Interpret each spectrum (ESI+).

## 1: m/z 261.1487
145.1013:9[C11H13+] 173.0962:100[C12H13O+ (C4H8O2 lost)] 177.0911:11[C11H13O2+ (C5H8O lost)] 197.1326:16[C15H17+ (CH2O2 + H2O lost)] 201.1275:15[C14H17O+ (C2H4O2 lost)] 205.0860:10[C12H13O3+ (C4H8 lost)] 215.1432:42[C15H19O+ (CH2O2 lost)] 216.0180:12 243.1381:69[C16H19O2+ (H2O lost)] 261.1491:61[precursor]
Which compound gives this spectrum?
Level 3: related to the [M+H]+ ion of Terrecyclic Acid, C=C1C(=O)CC2C3CCC(C(=O)O)C12CC3(C)C, with +C (+12.0000 Da). 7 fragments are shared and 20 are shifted. That gives C16H20O3 ([M+H]+). Treat the relationship as a lead only. RT 258 s.

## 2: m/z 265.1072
83.0492:26[C5H7O+] 135.0441:9[C8H7O2+] 139.0391:100[C7H7O3+] 159.0806:8[C11H11O+] 191.1068:12[C12H15O2+ (C2H2O3 lost)] 203.1068:88[C13H15O2+ (CH2O3 lost)] 219.1013:10[C13H15O3+ (CH2O2 lost)] 247.0966:43[C14H15O4+ (H2O lost)] 247.1690:13 265.1070:80[precursor]
Which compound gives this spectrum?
Composition C14H17O5+; not identified further. Estimated probability 1.00. RT 260 s.

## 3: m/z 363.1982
163.0726:100[C6H7N6+] 177.0883:79[C7H9N6+] 178.0924:10 187.1481:7 207.0989:91 208.1021:7 225.1093:16 239.1250:21 269.1356:40[C10H17N6O3+ (C3H10O3 lost)] 345.2054:8
Identity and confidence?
Likely formula C13H26N6O6 ([M+H]+, ion C13H27N6O6+). Likely class: Organonitrogen compounds. Estimated probability 0.92. RT 261 s.
Structure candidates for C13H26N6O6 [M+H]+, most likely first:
COCN(CO)c1nc(N(CO)COC)nc(N(COC)COC)n1 0.46
COCN(COC)c1nc(N(CO)CO)nc(N(COC)COC)n1 0.23
other 0.31

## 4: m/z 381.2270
95.0855:50[C7H11+] 107.0855:42[C8H11+] 119.0856:54[C9H11+] 121.1012:44 123.0441:52[C7H7O2+] 145.1012:58[C11H13+] 187.1481:56[C14H19+] 327.1950:69[C21H27O3+ (3 H2O lost)] 345.2055:100[C21H29O4+ (2 H2O lost)] 363.2155:74[C21H31O5+ (H2O lost)]
Identity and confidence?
Composition C21H33O6+; not identified further. Estimated probability 1.00. RT 262 s.

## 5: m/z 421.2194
125.0210:4[C4H6NaO3+] 301.1774:16[C17H26NaO3+] 359.2195:2[C20H32NaO4+ (CH2O3 lost)] 367.1877:7 375.2142:2[C20H32NaO5+ (CH2O2 lost)] 385.1984:11 402.1957:3 403.2100:38[C21H32NaO6+ (H2O lost)] 404.2126:6 421.2195:100[precursor]
What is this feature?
Likely formula C21H34O7 ([M+Na]+, ion C21H34NaO7+). Estimated probability 0.97. RT 263 s.

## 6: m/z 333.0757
273.0545:4 287.0702:3[C19H11O3+ (CH2O2 lost)] 289.0495:16 290.0529:2 291.0649:3[C18H11O4+ (C2H2O lost)] 293.0582:2 304.0729:4[C19H12O4+•] 305.0806:16[C19H13O4+ (CO lost)] 315.0651:5[C20H11O4+ (H2O lost)] 333.0755:100[precursor]
What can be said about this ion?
Composition C20H13O5+; not identified further. Estimated probability 0.99. RT 264 s.

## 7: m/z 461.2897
85.0661:26 113.0612:22 267.1744:19[C19H23O+] 283.1695:48[C19H23O2+] 301.1799:30[C19H25O3+] 407.2580:56[C27H35O3+ (3 H2O lost)] 425.2682:100[C27H37O4+ (2 H2O lost)] 426.2719:18 443.2786:68[C27H39O5+ (H2O lost)] 461.2880:94[precursor]
Best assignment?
Composition C27H41O6+; not identified further. Estimated probability 1.00. RT 265 s.

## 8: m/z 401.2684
81.0699:70[C6H9+] 95.0856:91[C7H11+] 107.0856:73[C8H11+] 109.1013:59[C8H13+] 119.0856:57[C9H11+] 121.1012:69 213.1638:90[C16H21+] 383.1809:76 383.2563:63 401.2670:100[precursor]
What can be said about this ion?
Composition C25H37O4+; not identified further. Estimated probability 1.00. RT 265 s.

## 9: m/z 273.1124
79.0543:14[C6H7+] 81.0699:97[C6H9+] 105.0699:18[C8H9+] 177.0546:71[C10H9O3+ (C6H8O lost)] 189.0547:44[C11H9O3+ (C5H8O lost)] 193.0496:100[C10H9O4+ (C6H8 lost)] 205.0496:68[C11H9O4+ (C5H8 lost)] 227.1065:16[C15H15O2+ (CH2O2 lost)] 245.1171:28[C15H17O3+ (CO lost)] 273.1097:55[precursor]
What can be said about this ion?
Composition C16H17O4+; not identified further. Estimated probability 1.00. RT 265 s.

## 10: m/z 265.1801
71.0856:32[C5H11+] 99.0805:31[C6H11O+] 131.0856:34[C10H11+] 139.0391:99[C7H7O3+] 149.0962:100[C10H13O+] 168.0782:40[C9H12O3+•] 203.1067:85[C13H15O2+ (C3H10O lost)] 247.0962:42 247.1693:76[C16H23O2+ (H2O lost)] 265.1804:53[precursor]
Which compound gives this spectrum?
Composition C16H25O3+; not identified further. Estimated probability 0.99. RT 267 s.

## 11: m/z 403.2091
81.0698:2[C6H9+] 95.0856:2[C7H11+] 121.1012:2 145.1013:2[C11H13+] 245.1516:2[C14H22NaO2+] 263.1625:4[C14H24NaO3+] 338.9984:3 385.1992:16[C21H30NaO5+ (H2O lost)] 386.2002:3 403.2107:100[precursor]
Best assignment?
Likely formula C21H32O6 ([M+Na]+, ion C21H32NaO6+). Estimated probability 0.93. RT 269 s.

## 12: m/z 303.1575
113.0597:35[C6H9O2+] 123.0440:22[C7H7O2+] 145.1012:17[C11H13+] 161.0960:19[C11H13O+] 163.1117:43[C11H15O+] 175.1118:10[C12H15O+] 257.1536:11[C17H21O2+ (CH2O2 lost)] 267.1380:16[C18H19O2+ (2 H2O lost)] 285.1484:24[C18H21O3+ (H2O lost)] 303.1579:100[precursor]
Which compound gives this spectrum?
Composition C18H23O4+; not identified further. Estimated probability 1.00. RT 269 s.

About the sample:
Organism or sample type: Alternaria
Mass spectrometer: Q Exactive
Preparation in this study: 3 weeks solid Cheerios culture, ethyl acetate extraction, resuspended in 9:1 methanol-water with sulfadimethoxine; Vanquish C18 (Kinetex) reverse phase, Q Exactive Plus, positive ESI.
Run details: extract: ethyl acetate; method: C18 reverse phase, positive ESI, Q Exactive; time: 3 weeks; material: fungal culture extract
Title: Chemical and Genetic Fungal Diversity
Tags: LCMS, ALTERNARIA
MassIVE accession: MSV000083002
